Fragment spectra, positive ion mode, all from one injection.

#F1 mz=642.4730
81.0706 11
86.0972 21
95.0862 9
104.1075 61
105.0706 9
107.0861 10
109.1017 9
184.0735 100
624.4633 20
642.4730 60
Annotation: Precursor ion composition C39H64NO6+; no structure assigned. Observed at 10.1 min.
Peak assignments: 81.0706 C6H9+; 86.0972 C5H12N+; 95.0862 C7H11+; 104.1075 C5H14NO+; 105.0706 C8H9+; 107.0861 C8H11+; 109.1017 C8H13+; 184.0735 C9H12O4+•; 624.4633 C39H62NO5+ (H2O lost); 642.4730 C39H64NO6+ (precursor)

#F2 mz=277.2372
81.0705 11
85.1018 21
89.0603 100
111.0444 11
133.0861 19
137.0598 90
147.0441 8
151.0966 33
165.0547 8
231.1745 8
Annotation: C15H33O4+; most likely C15H32O4 as [M+H]+. No structure assigned. Observed at 10.0 min.
Ranked candidates for C15H32O4 [M+H]+: 0.44 2-[2-(2-nonoxyethoxy)ethoxy]ethanol, CCCCCCCCCOCCOCCOCCO; 0.56 other
Peak assignments: 81.0705 C6H9+; 85.1018 C6H13+; 151.0966 C6H15O4+

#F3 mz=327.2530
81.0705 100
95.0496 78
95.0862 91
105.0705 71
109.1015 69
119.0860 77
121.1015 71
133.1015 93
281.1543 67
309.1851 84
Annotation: Composition C19H35O4+; not identified further. Observed at 10.0 min.
Peak assignments: 81.0705 C6H9+; 95.0496 C6H7O+; 95.0862 C7H11+; 105.0705 C8H9+; 109.1015 C8H13+; 119.0860 C9H11+; 121.1015 C9H13+

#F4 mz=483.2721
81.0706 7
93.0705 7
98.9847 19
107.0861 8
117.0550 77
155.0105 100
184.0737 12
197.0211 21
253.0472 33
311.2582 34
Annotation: [M+H]+ of LPG 16:1, C22H43O9P. Observed at 9.8 min.
Peak assignments: 81.0706 C6H9+; 93.0705 C7H9+; 98.9847 H4O4P+; 107.0861 C8H11+; 117.0550 C5H9O3+; 155.0105 C3H8O5P+; 184.0737 C9H12O4+•; 197.0211 C5H10O6P+; 253.0472 C8H14O7P+; 311.2582 C19H35O3+

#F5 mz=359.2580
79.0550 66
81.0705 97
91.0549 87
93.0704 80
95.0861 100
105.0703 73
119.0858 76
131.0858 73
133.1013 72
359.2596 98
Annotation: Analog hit: *OCC1CO1 with * = one 20:4 acyl chain | [M+H]+ | delta -2.0157 | -H2. (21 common, 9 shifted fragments) So [M+H]+ of C23H34O3. Likely change: two fewer hydrogens (one more ring or double bond). The link is tentative. Observed at 9.9 min.
Peak assignments: 79.0550 C6H7+; 81.0705 C6H9+; 91.0549 C7H7+; 93.0704 C7H9+; 95.0861 C7H11+; 105.0703 C8H9+; 119.0858 C9H11+; 131.0858 C10H11+; 359.2596 C23H35O3+ (precursor)

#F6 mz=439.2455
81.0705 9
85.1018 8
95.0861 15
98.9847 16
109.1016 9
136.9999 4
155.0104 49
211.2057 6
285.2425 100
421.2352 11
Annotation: Composition C20H40O8P+; not identified further. Class: Glycerophospholipids. Observed at 9.8 min.
Peak assignments: 81.0705 C6H9+; 85.1018 C6H13+; 95.0861 C7H11+; 98.9847 H4O4P+; 109.1016 C8H13+; 136.9999 C3H6O4P+; 155.0104 C3H8O5P+; 211.2057 C14H27O+; 285.2425 C17H33O3+; 421.2352 C20H38O7P+ (H2O lost)

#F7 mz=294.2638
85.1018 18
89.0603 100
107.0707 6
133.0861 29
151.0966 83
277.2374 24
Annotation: C15H36NO4+; most likely C15H32O4 as [M+NH4]+. No structure assigned. Class: Organooxygen compounds. Observed at 10.0 min.
Ranked candidates for C15H32O4 [M+NH4]+: 0.45 2-[2-(2-nonoxyethoxy)ethoxy]ethanol, CCCCCCCCCOCCOCCOCCO; 0.04 2-[2-[2-(7-methyloctoxy)ethoxy]ethoxy]ethanol, CC(C)CCCCCCOCCOCCOCCO; 0.51 other
Peak assignments: 85.1018 C6H13+; 107.0707 C4H11O3+; 151.0966 C6H15O4+; 277.2374 C15H33O4+ (NH3 lost)

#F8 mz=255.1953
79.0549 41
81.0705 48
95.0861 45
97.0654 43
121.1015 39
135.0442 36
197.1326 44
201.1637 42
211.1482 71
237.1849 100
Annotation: Composition C15H27O3+; not identified further. Observed at 9.7 min.
Peak assignments: 79.0549 C6H7+; 81.0705 C6H9+; 95.0861 C7H11+; 97.0654 C6H9O+; 121.1015 C9H13+; 201.1637 C15H21+ (3 H2O lost); 237.1849 C15H25O2+ (H2O lost)

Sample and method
Source given for the study: environmental samples
Mass spectrometer: Q Exactive
Study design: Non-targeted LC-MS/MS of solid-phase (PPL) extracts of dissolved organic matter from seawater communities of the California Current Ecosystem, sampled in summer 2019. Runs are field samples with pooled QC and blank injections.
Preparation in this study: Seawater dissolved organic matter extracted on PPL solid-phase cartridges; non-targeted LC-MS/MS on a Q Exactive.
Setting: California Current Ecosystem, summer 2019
Extract: PPL solid-phase extraction
Material: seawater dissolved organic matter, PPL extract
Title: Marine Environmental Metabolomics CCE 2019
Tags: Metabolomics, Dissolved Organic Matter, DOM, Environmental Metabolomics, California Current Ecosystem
